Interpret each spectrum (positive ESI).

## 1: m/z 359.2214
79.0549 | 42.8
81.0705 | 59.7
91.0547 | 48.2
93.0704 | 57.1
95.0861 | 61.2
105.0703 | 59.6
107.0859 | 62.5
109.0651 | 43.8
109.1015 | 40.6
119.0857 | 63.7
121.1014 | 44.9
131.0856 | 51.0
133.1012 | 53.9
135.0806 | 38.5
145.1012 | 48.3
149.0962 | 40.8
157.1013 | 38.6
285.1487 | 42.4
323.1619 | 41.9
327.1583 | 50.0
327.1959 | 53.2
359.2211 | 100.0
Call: Composition C22H31O4+; not identified further. Estimated probability 1.00. Retention time: 615 s.
Peak formulas, by exact mass: 79.0549: C6H7+; 81.0705: C6H9+; 91.0547: C7H7+; 93.0704: C7H9+; 95.0861: C7H11+; 105.0703: C8H9+; 107.0859: C8H11+; 109.0651: C7H9O+; 109.1015: C8H13+; 119.0857: C9H11+; 157.1013: C12H13+; 285.1487: C18H21O3+ loss of C4H10O; 327.1959: C21H27O3+ loss of CH4O; 359.2211: C22H31O4+ (precursor)

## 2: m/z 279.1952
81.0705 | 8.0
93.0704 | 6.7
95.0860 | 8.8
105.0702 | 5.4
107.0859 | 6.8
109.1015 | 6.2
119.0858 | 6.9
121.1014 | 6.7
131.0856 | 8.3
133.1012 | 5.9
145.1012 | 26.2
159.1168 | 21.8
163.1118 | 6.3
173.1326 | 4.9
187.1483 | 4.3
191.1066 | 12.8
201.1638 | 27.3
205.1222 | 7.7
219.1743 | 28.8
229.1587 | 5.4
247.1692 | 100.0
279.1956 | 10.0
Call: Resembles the [M+H]+ spectrum of Methyl jasmonate (CCC=CCC1C(=O)CCC1CC(=O)OC, m/z 225.1485); the precursor differs by +C4H6. Ion C17H27O3+, neutral C17H26O3. Treat the relationship as a lead only. Retention time: 623 s.
Peak formulas, by exact mass: 81.0705: C6H9+ loss of C11H18O3; 93.0704: C7H9+ loss of C10H18O3; 95.0860: C7H11+ loss of C10H16O3; 105.0702: C8H9+ loss of C9H18O3; 107.0859: C8H11+ loss of C9H16O3; 109.1015: C8H13+ loss of C9H14O3; 119.0858: C9H11+ loss of C8H16O3; 159.1168: C12H15+ loss of C5H12O3; 163.1118: C11H15O+ loss of C6H12O2; 173.1326: C13H17+ loss of C4H10O3; 187.1483: C14H19+ loss of C3H8O3; 191.1066: C12H15O2+ loss of C5H12O; 201.1638: C15H21+ loss of C2H6O3; 205.1222: C13H17O2+ loss of C4H10O; 219.1743: C15H23O+ loss of C2H4O2; 229.1587: C16H21O+ loss of CH6O2; 247.1692: C16H23O2+ loss of CH4O; 279.1956: C17H27O3+ (precursor)

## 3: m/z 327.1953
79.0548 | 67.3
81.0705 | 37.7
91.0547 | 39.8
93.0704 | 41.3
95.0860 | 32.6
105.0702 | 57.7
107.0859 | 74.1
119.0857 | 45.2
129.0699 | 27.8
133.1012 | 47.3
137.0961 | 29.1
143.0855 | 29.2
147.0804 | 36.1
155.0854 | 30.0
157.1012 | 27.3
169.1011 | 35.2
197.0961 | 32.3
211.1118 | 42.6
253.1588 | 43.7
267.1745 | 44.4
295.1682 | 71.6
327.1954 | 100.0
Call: Composition C21H27O3+; not identified further. Estimated probability 0.95. Retention time: 620 s.
Peak formulas, by exact mass: 79.0548: C6H7+; 81.0705: C6H9+; 91.0547: C7H7+; 93.0704: C7H9+; 95.0860: C7H11+; 105.0702: C8H9+; 107.0859: C8H11+; 119.0857: C9H11+; 129.0699: C10H9+ loss of C11H18O3; 137.0961: C9H13O+ loss of C12H14O2; 143.0855: C11H11+ loss of C10H16O3; 147.0804: C10H11O+ loss of C11H16O2; 155.0854: C12H11+ loss of C9H16O3; 157.1012: C12H13+ loss of C9H14O3; 169.1011: C13H13+ loss of C8H14O3; 197.0961: C14H13O+ loss of C7H14O2; 211.1118: C15H15O+ loss of C6H12O2; 253.1588: C18H21O+ loss of C3H6O2; 267.1745: C19H23O+ loss of C2H4O2; 327.1954: C21H27O3+ (precursor)

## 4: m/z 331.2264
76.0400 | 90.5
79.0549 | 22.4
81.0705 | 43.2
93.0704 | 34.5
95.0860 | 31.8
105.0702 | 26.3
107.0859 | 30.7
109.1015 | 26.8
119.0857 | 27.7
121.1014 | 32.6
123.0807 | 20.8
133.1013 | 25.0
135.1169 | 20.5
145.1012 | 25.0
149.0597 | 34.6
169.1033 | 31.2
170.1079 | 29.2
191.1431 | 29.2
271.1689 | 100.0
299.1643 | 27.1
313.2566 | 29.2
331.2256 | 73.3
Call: Composition C21H31O3+; not identified further. Estimated probability 0.93. Retention time: 622 s.
Peak formulas, by exact mass: 79.0549: C6H7+; 81.0705: C6H9+; 93.0704: C7H9+; 95.0860: C7H11+; 105.0702: C8H9+; 107.0859: C8H11+; 109.1015: C8H13+; 119.0857: C9H11+; 123.0807: C8H11O+; 135.1169: C10H15+ loss of C11H16O3; 149.0597: C9H9O2+ loss of C12H22O; 191.1431: C13H19O+ loss of C8H12O2; 271.1689: C18H23O2+ loss of C3H8O; 331.2256: C21H31O3+ (precursor)

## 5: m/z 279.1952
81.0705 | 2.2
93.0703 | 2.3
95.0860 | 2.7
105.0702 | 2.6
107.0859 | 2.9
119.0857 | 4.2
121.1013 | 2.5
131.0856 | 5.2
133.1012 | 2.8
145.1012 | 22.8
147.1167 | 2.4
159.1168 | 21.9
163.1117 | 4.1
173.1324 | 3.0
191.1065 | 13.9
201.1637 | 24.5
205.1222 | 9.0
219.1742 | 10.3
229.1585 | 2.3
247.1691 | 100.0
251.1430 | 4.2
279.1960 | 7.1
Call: Composition C17H27O3+; not identified further. Estimated probability 1.00. Retention time: 617 s.
Peak formulas, by exact mass: 119.0857: C9H11+ loss of C8H16O3; 159.1168: C12H15+ loss of C5H12O3; 163.1117: C11H15O+ loss of C6H12O2; 191.1065: C12H15O2+ loss of C5H12O; 201.1637: C15H21+ loss of C2H6O3; 205.1222: C13H17O2+ loss of C4H10O; 219.1742: C15H23O+ loss of C2H4O2; 247.1691: C16H23O2+ loss of CH4O; 279.1960: C17H27O3+ (precursor)

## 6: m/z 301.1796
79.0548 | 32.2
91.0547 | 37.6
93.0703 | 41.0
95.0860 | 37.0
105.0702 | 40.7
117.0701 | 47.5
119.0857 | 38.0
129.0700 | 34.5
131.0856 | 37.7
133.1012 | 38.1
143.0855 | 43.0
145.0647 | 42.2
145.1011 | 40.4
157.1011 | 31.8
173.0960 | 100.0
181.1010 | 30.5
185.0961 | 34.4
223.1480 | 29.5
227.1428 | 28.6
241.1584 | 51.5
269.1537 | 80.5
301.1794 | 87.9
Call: Composition C19H25O3+; not identified further. Estimated probability 1.00. Retention time: 618 s.
Peak formulas, by exact mass: 79.0548: C6H7+; 91.0547: C7H7+; 93.0703: C7H9+; 95.0860: C7H11+; 105.0702: C8H9+ loss of C11H16O3; 117.0701: C9H9+ loss of C10H16O3; 119.0857: C9H11+ loss of C10H14O3; 129.0700: C10H9+ loss of C9H16O3; 143.0855: C11H11+ loss of C8H14O3; 145.0647: C10H9O+ loss of C9H16O2; 157.1011: C12H13+ loss of C7H12O3; 173.0960: C12H13O+ loss of C7H12O2; 181.1010: C14H13+ loss of C5H12O3; 185.0961: C13H13O+ loss of C6H12O2; 223.1480: C17H19+ loss of C2H6O3; 227.1428: C16H19O+ loss of C3H6O2; 241.1584: C17H21O+ loss of C2H4O2; 269.1537: C18H21O2+ loss of CH4O; 301.1794: C19H25O3+ (precursor)

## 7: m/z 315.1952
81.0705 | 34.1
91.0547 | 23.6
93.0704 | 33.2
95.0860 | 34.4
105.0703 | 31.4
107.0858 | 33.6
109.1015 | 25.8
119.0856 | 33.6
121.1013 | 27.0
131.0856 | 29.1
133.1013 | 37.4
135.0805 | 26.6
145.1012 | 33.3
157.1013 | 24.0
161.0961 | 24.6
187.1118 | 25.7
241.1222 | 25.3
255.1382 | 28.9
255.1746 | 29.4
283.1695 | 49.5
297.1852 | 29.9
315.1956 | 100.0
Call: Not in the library, but it fragments like 9-hydroxy-1,4a-dimethyl-7-propan-2-yl-2,3,4,9,10,10a-hexahydrophenanthrene-1-carboxylic acid (CC(C)c1ccc2c(c1)C(O)CC1C(C)(C(=O)O)CCCC21C) offset by -2.0157 = -H2. Likely C20H26O3, observed as [M+H]+. The link is tentative. Retention time: 616 s.
Peak formulas, by exact mass: 81.0705: C6H9+; 91.0547: C7H7+; 93.0704: C7H9+; 95.0860: C7H11+; 105.0703: C8H9+; 107.0858: C8H11+; 109.1015: C8H13+; 119.0856: C9H11+ loss of C11H16O3; 157.1013: C12H13+ loss of C8H14O3; 161.0961: C11H13O+ loss of C9H14O2; 187.1118: C13H15O+ loss of C7H12O2; 315.1956: C20H27O3+ (precursor)

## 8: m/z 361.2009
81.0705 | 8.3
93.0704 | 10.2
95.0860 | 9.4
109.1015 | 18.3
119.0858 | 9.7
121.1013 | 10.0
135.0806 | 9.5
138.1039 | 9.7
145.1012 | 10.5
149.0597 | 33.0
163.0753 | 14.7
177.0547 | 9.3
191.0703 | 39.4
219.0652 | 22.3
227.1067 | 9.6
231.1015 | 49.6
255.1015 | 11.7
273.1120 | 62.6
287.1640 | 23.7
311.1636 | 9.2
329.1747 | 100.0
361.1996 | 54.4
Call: Composition C21H29O5+; not identified further. Estimated probability 1.00. Retention time: 613 s.
Peak formulas, by exact mass: 81.0705: C6H9+; 93.0704: C7H9+; 95.0860: C7H11+; 109.1015: C8H13+; 119.0858: C9H11+; 149.0597: C9H9O2+; 163.0753: C10H11O2+ loss of C11H18O3; 177.0547: C10H9O3+ loss of C11H20O2; 191.0703: C11H11O3+ loss of C10H18O2; 219.0652: C12H11O4+ loss of C9H18O; 227.1067: C15H15O2+ loss of C6H14O3; 231.1015: C14H15O3+ loss of C7H14O2; 273.1120: C16H17O4+ loss of C5H12O; 287.1640: C18H23O3+ loss of C3H6O2; 311.1636: C20H23O3+ loss of CH6O2; 329.1747: C20H25O4+ loss of CH4O; 361.1996: C21H29O5+ (precursor)

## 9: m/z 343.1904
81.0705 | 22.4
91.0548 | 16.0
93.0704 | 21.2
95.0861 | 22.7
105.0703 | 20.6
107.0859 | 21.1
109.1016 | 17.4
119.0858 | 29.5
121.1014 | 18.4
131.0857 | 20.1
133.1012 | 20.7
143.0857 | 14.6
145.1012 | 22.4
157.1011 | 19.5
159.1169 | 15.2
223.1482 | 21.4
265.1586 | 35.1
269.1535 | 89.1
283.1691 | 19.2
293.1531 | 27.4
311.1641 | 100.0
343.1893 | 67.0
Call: Composition C21H27O4+; not identified further. Estimated probability 1.00. Retention time: 613 s.
Peak formulas, by exact mass: 81.0705: C6H9+; 91.0548: C7H7+; 93.0704: C7H9+; 95.0861: C7H11+; 105.0703: C8H9+; 107.0859: C8H11+; 109.1016: C8H13+; 119.0858: C9H11+; 143.0857: C11H11+; 157.1011: C12H13+ loss of C9H14O4; 159.1169: C12H15+ loss of C9H12O4; 223.1482: C17H19+ loss of C4H8O4; 265.1586: C19H21O+ loss of C2H6O3; 269.1535: C18H21O2+ loss of C3H6O2; 283.1691: C19H23O2+ loss of C2H4O2; 293.1531: C20H21O2+ loss of CH6O2; 311.1641: C20H23O3+ loss of CH4O; 343.1893: C21H27O4+ (precursor)

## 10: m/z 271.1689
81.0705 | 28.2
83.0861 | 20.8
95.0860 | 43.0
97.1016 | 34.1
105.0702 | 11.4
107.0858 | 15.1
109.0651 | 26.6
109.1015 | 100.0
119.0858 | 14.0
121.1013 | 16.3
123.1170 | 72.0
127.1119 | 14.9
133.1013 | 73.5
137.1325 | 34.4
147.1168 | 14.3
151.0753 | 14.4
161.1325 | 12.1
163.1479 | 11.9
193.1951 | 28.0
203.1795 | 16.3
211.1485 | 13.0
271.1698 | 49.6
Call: Composition C18H23O2+; not identified further. Estimated probability 0.98. Retention time: 626 s.
Peak formulas, by exact mass: 81.0705: C6H9+ loss of C12H14O2; 83.0861: C6H11+ loss of C12H12O2; 95.0860: C7H11+ loss of C11H12O2; 97.1016: C7H13+ loss of C11H10O2; 105.0702: C8H9+ loss of C10H14O2; 107.0858: C8H11+ loss of C10H12O2; 109.0651: C7H9O+ loss of C11H14O; 109.1015: C8H13+ loss of C10H10O2; 119.0858: C9H11+ loss of C9H12O2; 123.1170: C9H15+ loss of C9H8O2; 127.1119: C8H15O+ loss of C10H8O; 137.1325: C10H17+ loss of C8H6O2; 147.1168: C11H15+ loss of C7H8O2; 151.0753: C9H11O2+ loss of C9H12; 161.1325: C12H17+ loss of C6H6O2; 163.1479: C12H19+ loss of C6H4O2; 211.1485: C16H19+ loss of C2H4O2; 271.1698: C18H23O2+ (precursor)

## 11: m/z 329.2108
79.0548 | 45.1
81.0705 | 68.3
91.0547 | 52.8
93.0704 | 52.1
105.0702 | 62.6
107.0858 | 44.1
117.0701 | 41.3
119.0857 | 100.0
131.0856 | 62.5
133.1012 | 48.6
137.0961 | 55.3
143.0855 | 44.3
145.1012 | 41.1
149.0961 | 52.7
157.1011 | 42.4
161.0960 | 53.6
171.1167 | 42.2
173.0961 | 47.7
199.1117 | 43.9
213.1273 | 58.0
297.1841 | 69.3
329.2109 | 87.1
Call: Composition C21H29O3+; not identified further. Estimated probability 1.00. Retention time: 626 s.
Peak formulas, by exact mass: 79.0548: C6H7+; 81.0705: C6H9+; 91.0547: C7H7+; 93.0704: C7H9+; 105.0702: C8H9+; 107.0858: C8H11+; 117.0701: C9H9+; 119.0857: C9H11+; 137.0961: C9H13O+ loss of C12H16O2; 143.0855: C11H11+ loss of C10H18O3; 157.1011: C12H13+ loss of C9H16O3; 161.0960: C11H13O+ loss of C10H16O2; 171.1167: C13H15+ loss of C8H14O3; 173.0961: C12H13O+ loss of C9H16O2; 199.1117: C14H15O+ loss of C7H14O2; 213.1273: C15H17O+ loss of C6H12O2; 297.1841: C20H25O2+ loss of CH4O; 329.2109: C21H29O3+ (precursor)

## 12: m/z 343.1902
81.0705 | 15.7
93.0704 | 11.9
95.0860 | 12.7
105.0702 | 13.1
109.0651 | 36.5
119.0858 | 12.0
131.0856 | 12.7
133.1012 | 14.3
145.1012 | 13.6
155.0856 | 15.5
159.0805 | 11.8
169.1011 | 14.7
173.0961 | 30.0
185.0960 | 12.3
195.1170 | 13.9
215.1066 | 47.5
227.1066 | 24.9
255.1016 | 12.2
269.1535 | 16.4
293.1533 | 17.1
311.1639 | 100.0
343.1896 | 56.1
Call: Composition C21H27O4+; not identified further. Estimated probability 1.00. Retention time: 619 s.
Peak formulas, by exact mass: 81.0705: C6H9+; 93.0704: C7H9+; 95.0860: C7H11+; 105.0702: C8H9+; 109.0651: C7H9O+; 119.0858: C9H11+; 155.0856: C12H11+ loss of C9H16O4; 159.0805: C11H11O+ loss of C10H16O3; 169.1011: C13H13+ loss of C8H14O4; 173.0961: C12H13O+ loss of C9H14O3; 185.0960: C13H13O+ loss of C8H14O3; 195.1170: C15H15+ loss of C6H12O4; 215.1066: C14H15O2+ loss of C7H12O2; 227.1066: C15H15O2+ loss of C6H12O2; 255.1016: C16H15O3+ loss of C5H12O; 269.1535: C18H21O2+ loss of C3H6O2; 293.1533: C20H21O2+ loss of CH6O2; 311.1639: C20H23O3+ loss of CH4O; 343.1896: C21H27O4+ (precursor)

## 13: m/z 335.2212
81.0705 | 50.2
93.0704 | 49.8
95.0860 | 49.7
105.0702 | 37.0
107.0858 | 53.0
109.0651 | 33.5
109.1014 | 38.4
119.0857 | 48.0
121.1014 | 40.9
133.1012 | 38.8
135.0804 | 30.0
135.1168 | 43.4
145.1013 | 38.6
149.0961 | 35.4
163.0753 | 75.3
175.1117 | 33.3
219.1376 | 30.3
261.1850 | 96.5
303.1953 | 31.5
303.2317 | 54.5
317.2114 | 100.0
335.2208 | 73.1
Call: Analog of 8-[3-oxo-2-[(E)-pent-2-enyl]cyclopenten-1-yl]octanoic acid (CCC=CCC1=C(CCCCCCCC(=O)O)CCC1=O); mass difference +42.0106, +C2H2O. Likely C20H30O4, observed as [M+H]+. The link is tentative. Retention time: 621 s.
Peak formulas, by exact mass: 81.0705: C6H9+; 93.0704: C7H9+; 95.0860: C7H11+; 105.0702: C8H9+; 107.0858: C8H11+; 109.0651: C7H9O+; 109.1014: C8H13+; 119.0857: C9H11+; 135.1168: C10H15+; 163.0753: C10H11O2+ loss of C10H20O2; 175.1117: C12H15O+ loss of C8H16O3; 219.1376: C14H19O2+ loss of C6H12O2; 317.2114: C20H29O3+ loss of H2O; 335.2208: C20H31O4+ (precursor)

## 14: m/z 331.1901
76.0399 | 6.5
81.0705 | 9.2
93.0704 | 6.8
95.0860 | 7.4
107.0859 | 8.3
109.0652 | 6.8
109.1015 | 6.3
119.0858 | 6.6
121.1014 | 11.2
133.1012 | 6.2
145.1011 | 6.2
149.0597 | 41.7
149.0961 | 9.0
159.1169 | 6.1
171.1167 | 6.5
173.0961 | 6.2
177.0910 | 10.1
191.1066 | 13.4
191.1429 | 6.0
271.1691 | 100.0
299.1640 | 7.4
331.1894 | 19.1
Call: Composition C20H27O4+; not identified further. Estimated probability 1.00. Retention time: 618 s.
Peak formulas, by exact mass: 81.0705: C6H9+; 93.0704: C7H9+; 95.0860: C7H11+; 107.0859: C8H11+; 109.0652: C7H9O+; 109.1015: C8H13+; 119.0858: C9H11+; 149.0597: C9H9O2+ loss of C11H18O2; 159.1169: C12H15+ loss of C8H12O4; 171.1167: C13H15+ loss of C7H12O4; 173.0961: C12H13O+ loss of C8H14O3; 177.0910: C11H13O2+ loss of C9H14O2; 191.1066: C12H15O2+ loss of C8H12O2; 191.1429: C13H19O+ loss of C7H8O3; 271.1691: C18H23O2+ loss of C2H4O2; 299.1640: C19H23O3+ loss of CH4O; 331.1894: C20H27O4+ (precursor)

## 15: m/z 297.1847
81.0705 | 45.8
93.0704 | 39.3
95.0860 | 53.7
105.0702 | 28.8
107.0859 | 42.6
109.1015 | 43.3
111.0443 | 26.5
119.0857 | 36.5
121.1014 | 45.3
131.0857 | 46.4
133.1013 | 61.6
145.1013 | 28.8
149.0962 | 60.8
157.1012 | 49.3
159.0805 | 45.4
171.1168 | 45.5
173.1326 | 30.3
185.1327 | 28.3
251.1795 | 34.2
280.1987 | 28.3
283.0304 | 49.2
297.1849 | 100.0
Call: Composition C20H25O2+; not identified further. Estimated probability 1.00. Retention time: 628 s.
Peak formulas, by exact mass: 81.0705: C6H9+; 93.0704: C7H9+; 95.0860: C7H11+; 105.0702: C8H9+ loss of C12H16O2; 107.0859: C8H11+ loss of C12H14O2; 109.1015: C8H13+ loss of C12H12O2; 111.0443: C6H7O2+ loss of C14H18; 119.0857: C9H11+ loss of C11H14O2; 157.1012: C12H13+ loss of C8H12O2; 159.0805: C11H11O+ loss of C9H14O; 171.1168: C13H15+ loss of C7H10O2; 173.1326: C13H17+ loss of C7H8O2; 185.1327: C14H17+ loss of C6H8O2; 251.1795: C19H23+ loss of CH2O2; 297.1849: C20H25O2+ (precursor)

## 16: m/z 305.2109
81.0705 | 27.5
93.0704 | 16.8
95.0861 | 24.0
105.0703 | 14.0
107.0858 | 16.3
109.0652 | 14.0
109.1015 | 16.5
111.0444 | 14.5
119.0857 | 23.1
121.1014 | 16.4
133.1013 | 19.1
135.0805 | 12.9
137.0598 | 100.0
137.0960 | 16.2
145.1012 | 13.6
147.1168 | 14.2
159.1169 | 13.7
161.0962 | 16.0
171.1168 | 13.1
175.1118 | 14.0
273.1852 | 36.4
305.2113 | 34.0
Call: Composition C19H29O3+; not identified further. Estimated probability 1.00. Retention time: 624 s.
Peak formulas, by exact mass: 81.0705: C6H9+; 93.0704: C7H9+; 95.0861: C7H11+; 105.0703: C8H9+; 107.0858: C8H11+ loss of C11H18O3; 109.0652: C7H9O+ loss of C12H20O2; 109.1015: C8H13+ loss of C11H16O3; 111.0444: C6H7O2+ loss of C13H22O; 119.0857: C9H11+ loss of C10H18O3; 137.0598: C8H9O2+ loss of C11H20O; 137.0960: C9H13O+ loss of C10H16O2; 147.1168: C11H15+ loss of C8H14O3; 159.1169: C12H15+ loss of C7H14O3; 161.0962: C11H13O+ loss of C8H16O2; 171.1168: C13H15+ loss of C6H14O3; 175.1118: C12H15O+ loss of C7H14O2; 273.1852: C18H25O2+ loss of CH4O; 305.2113: C19H29O3+ (precursor)

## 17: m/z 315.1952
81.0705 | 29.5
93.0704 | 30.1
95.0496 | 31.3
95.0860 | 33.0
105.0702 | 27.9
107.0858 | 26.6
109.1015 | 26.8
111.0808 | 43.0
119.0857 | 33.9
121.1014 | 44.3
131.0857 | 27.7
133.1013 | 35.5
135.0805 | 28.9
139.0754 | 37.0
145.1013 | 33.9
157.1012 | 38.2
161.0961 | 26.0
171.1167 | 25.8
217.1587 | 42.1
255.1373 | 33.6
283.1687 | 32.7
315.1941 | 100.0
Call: Composition C20H27O3+; not identified further. Estimated probability 1.00. Retention time: 622 s.
Peak formulas, by exact mass: 81.0705: C6H9+; 93.0704: C7H9+; 95.0496: C6H7O+; 95.0860: C7H11+; 105.0702: C8H9+; 107.0858: C8H11+; 109.1015: C8H13+; 111.0808: C7H11O+; 119.0857: C9H11+ loss of C11H16O3; 139.0754: C8H11O2+ loss of C12H16O; 157.1012: C12H13+ loss of C8H14O3; 161.0961: C11H13O+ loss of C9H14O2; 171.1167: C13H15+ loss of C7H12O3; 217.1587: C15H21O+ loss of C5H6O2; 255.1373: C17H19O2+ loss of C3H8O; 283.1687: C19H23O2+ loss of CH4O; 315.1941: C20H27O3+ (precursor)

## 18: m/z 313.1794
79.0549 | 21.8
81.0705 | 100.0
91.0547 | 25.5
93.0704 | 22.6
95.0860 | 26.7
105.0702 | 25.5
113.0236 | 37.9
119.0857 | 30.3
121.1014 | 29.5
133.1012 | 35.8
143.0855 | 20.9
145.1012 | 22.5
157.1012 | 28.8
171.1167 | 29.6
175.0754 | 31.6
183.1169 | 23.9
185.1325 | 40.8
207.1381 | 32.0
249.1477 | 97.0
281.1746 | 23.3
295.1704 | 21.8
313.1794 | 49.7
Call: Composition C20H25O3+; not identified further. Estimated probability 1.00. Retention time: 624 s.
Peak formulas, by exact mass: 79.0549: C6H7+; 81.0705: C6H9+; 91.0547: C7H7+; 93.0704: C7H9+; 95.0860: C7H11+; 105.0702: C8H9+; 113.0236: C5H5O3+; 119.0857: C9H11+ loss of C11H14O3; 143.0855: C11H11+ loss of C9H14O3; 157.1012: C12H13+ loss of C8H12O3; 171.1167: C13H15+ loss of C7H10O3; 175.0754: C11H11O2+ loss of C9H14O; 183.1169: C14H15+ loss of C6H10O3; 185.1325: C14H17+ loss of C6H8O3; 207.1381: C13H19O2+ loss of C7H6O; 249.1477: C15H21O3+ loss of C5H4; 313.1794: C20H25O3+ (precursor)

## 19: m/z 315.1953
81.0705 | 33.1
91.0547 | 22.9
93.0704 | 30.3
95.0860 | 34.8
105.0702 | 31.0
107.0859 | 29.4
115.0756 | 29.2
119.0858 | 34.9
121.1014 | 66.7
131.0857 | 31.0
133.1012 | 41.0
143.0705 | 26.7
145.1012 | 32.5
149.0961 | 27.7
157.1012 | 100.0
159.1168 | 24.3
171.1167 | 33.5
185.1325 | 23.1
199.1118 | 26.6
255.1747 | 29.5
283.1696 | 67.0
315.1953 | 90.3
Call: Composition C20H27O3+; not identified further. Estimated probability 1.00. Retention time: 628 s.
Peak formulas, by exact mass: 81.0705: C6H9+; 91.0547: C7H7+; 93.0704: C7H9+; 95.0860: C7H11+; 105.0702: C8H9+; 107.0859: C8H11+; 115.0756: C6H11O2+; 119.0858: C9H11+ loss of C11H16O3; 143.0705: C7H11O3+ loss of C13H16; 157.1012: C12H13+ loss of C8H14O3; 159.1168: C12H15+ loss of C8H12O3; 171.1167: C13H15+ loss of C7H12O3; 185.1325: C14H17+ loss of C6H10O3; 199.1118: C14H15O+ loss of C6H12O2; 255.1747: C18H23O+ loss of C2H4O2; 283.1696: C19H23O2+ loss of CH4O; 315.1953: C20H27O3+ (precursor)

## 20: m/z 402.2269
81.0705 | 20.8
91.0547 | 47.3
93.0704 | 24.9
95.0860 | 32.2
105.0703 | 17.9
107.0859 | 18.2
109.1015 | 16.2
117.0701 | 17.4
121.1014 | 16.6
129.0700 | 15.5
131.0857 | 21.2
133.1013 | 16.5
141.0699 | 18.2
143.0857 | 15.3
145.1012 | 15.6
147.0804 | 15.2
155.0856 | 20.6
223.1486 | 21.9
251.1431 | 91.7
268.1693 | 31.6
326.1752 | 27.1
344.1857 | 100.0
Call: Composition C23H32NO5+; not identified further. Estimated probability 0.95. Retention time: 614 s.
Peak formulas, by exact mass: 81.0705: C6H9+; 91.0547: C7H7+; 93.0704: C7H9+; 95.0860: C7H11+; 105.0703: C8H9+; 107.0859: C8H11+; 109.1015: C8H13+; 117.0701: C9H9+; 129.0700: C10H9+; 141.0699: C11H9+; 143.0857: C11H11+; 147.0804: C10H11O+; 155.0856: C12H11+; 223.1486: C17H19+ loss of C6H13NO5; 251.1431: C18H19O+ loss of C5H13NO4; 268.1693: C18H22NO+ loss of C5H10O4; 326.1752: C20H24NO3+ loss of C3H8O2; 344.1857: C20H26NO4+ loss of C3H6O

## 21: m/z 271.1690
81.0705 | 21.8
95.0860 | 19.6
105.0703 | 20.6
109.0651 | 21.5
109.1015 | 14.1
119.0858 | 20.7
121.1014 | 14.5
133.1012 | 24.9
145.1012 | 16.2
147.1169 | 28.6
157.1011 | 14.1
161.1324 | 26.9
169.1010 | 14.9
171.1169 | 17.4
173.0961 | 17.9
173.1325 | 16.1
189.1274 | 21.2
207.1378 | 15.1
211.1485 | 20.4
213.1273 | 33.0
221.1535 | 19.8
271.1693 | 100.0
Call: Composition C18H23O2+; not identified further. Estimated probability 1.00. Retention time: 619 s.
Peak formulas, by exact mass: 81.0705: C6H9+ loss of C12H14O2; 95.0860: C7H11+ loss of C11H12O2; 105.0703: C8H9+ loss of C10H14O2; 109.0651: C7H9O+ loss of C11H14O; 109.1015: C8H13+ loss of C10H10O2; 119.0858: C9H11+ loss of C9H12O2; 147.1169: C11H15+ loss of C7H8O2; 157.1011: C12H13+ loss of C6H10O2; 161.1324: C12H17+ loss of C6H6O2; 169.1010: C13H13+ loss of C5H10O2; 171.1169: C13H15+ loss of C5H8O2; 173.0961: C12H13O+ loss of C6H10O; 173.1325: C13H17+ loss of C5H6O2; 189.1274: C13H17O+ loss of C5H6O; 207.1378: C13H19O2+ loss of C5H4; 211.1485: C16H19+ loss of C2H4O2; 213.1273: C15H17O+ loss of C3H6O; 221.1535: C14H21O2+ loss of C4H2; 271.1693: C18H23O2+ (precursor)

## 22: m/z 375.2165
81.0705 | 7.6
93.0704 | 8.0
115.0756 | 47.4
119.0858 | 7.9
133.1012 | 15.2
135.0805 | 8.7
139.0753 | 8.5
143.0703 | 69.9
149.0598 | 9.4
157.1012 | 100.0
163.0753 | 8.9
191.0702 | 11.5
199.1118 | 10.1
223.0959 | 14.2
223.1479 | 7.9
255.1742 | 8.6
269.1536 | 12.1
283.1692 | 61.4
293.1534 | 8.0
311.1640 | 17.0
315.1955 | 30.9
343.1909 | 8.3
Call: Composition C22H31O5+; not identified further. Estimated probability 1.00. Retention time: 627 s.
Peak formulas, by exact mass: 81.0705: C6H9+; 93.0704: C7H9+; 115.0756: C6H11O2+; 119.0858: C9H11+; 139.0753: C8H11O2+; 143.0703: C7H11O3+; 149.0598: C9H9O2+; 157.1012: C12H13+; 163.0753: C10H11O2+; 191.0702: C11H11O3+ loss of C11H20O2; 199.1118: C14H15O+ loss of C8H16O4; 223.0959: C12H15O4+ loss of C10H16O; 223.1479: C17H19+ loss of C5H12O5; 255.1742: C18H23O+ loss of C4H8O4; 269.1536: C18H21O2+ loss of C4H10O3; 283.1692: C19H23O2+ loss of C3H8O3; 293.1534: C20H21O2+ loss of C2H10O3; 311.1640: C20H23O3+ loss of C2H8O2; 315.1955: C20H27O3+ loss of C2H4O2; 343.1909: C21H27O4+ loss of CH4O

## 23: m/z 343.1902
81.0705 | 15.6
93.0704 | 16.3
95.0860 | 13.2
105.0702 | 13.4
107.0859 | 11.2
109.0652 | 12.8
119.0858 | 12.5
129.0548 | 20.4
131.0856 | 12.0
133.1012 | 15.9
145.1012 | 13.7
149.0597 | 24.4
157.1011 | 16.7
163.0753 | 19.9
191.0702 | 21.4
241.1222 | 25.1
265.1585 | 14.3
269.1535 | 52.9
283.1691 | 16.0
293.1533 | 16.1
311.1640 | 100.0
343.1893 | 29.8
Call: Composition C21H27O4+; not identified further. Estimated probability 1.00. Retention time: 625 s.
Peak formulas, by exact mass: 81.0705: C6H9+; 93.0704: C7H9+; 95.0860: C7H11+; 105.0702: C8H9+; 107.0859: C8H11+; 109.0652: C7H9O+; 119.0858: C9H11+; 129.0548: C6H9O3+; 149.0597: C9H9O2+ loss of C12H18O2; 157.1011: C12H13+ loss of C9H14O4; 163.0753: C10H11O2+ loss of C11H16O2; 191.0702: C11H11O3+ loss of C10H16O; 241.1222: C16H17O2+ loss of C5H10O2; 265.1585: C19H21O+ loss of C2H6O3; 269.1535: C18H21O2+ loss of C3H6O2; 283.1691: C19H23O2+ loss of C2H4O2; 293.1533: C20H21O2+ loss of CH6O2; 311.1640: C20H23O3+ loss of CH4O; 343.1893: C21H27O4+ (precursor)

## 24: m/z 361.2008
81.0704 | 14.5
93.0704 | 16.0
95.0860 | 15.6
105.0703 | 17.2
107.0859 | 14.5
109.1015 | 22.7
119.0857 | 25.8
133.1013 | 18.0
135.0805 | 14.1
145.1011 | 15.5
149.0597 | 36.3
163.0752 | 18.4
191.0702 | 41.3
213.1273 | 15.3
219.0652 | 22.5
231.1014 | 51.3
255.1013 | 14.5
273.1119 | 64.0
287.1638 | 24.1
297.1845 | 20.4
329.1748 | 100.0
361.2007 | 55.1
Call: Composition C21H29O5+; not identified further. Estimated probability 1.00. Retention time: 619 s.
Peak formulas, by exact mass: 81.0704: C6H9+; 93.0704: C7H9+; 95.0860: C7H11+; 105.0703: C8H9+; 107.0859: C8H11+; 109.1015: C8H13+; 119.0857: C9H11+; 149.0597: C9H9O2+; 163.0752: C10H11O2+ loss of C11H18O3; 191.0702: C11H11O3+ loss of C10H18O2; 213.1273: C15H17O+ loss of C6H12O4; 219.0652: C12H11O4+ loss of C9H18O; 231.1014: C14H15O3+ loss of C7H14O2; 273.1119: C16H17O4+ loss of C5H12O; 287.1638: C18H23O3+ loss of C3H6O2; 297.1845: C20H25O2+ loss of CH2O2 + H2O; 329.1748: C20H25O4+ loss of CH4O; 361.2007: C21H29O5+ (precursor)

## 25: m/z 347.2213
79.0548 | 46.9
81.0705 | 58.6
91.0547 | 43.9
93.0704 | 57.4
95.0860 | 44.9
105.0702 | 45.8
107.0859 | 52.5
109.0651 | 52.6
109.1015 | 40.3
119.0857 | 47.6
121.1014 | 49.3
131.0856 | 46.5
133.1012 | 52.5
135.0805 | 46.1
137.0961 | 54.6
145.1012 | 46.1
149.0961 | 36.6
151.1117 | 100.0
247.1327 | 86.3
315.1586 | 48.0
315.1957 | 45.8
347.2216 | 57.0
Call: Composition C21H31O4+; not identified further. Estimated probability 1.00. Retention time: 617 s.
Peak formulas, by exact mass: 79.0548: C6H7+; 81.0705: C6H9+; 91.0547: C7H7+; 93.0704: C7H9+; 95.0860: C7H11+; 105.0702: C8H9+; 107.0859: C8H11+; 109.0651: C7H9O+; 109.1015: C8H13+; 119.0857: C9H11+; 137.0961: C9H13O+; 151.1117: C10H15O+ loss of C11H16O3; 247.1327: C15H19O3+ loss of C6H12O; 315.1957: C20H27O3+ loss of CH4O; 347.2216: C21H31O4+ (precursor)

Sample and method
Source given for the study: environmental samples
Mass spectrometer: Q Exactive
Preparation in this study: Seawater organic matter extracted (PPL solid phase extraction); LC-MS/MS on Q Exactive, positive mode, DDA versus IODA acquisition.
Method: IODA acquisition, positive mode
Material: seawater dissolved organic matter
Study: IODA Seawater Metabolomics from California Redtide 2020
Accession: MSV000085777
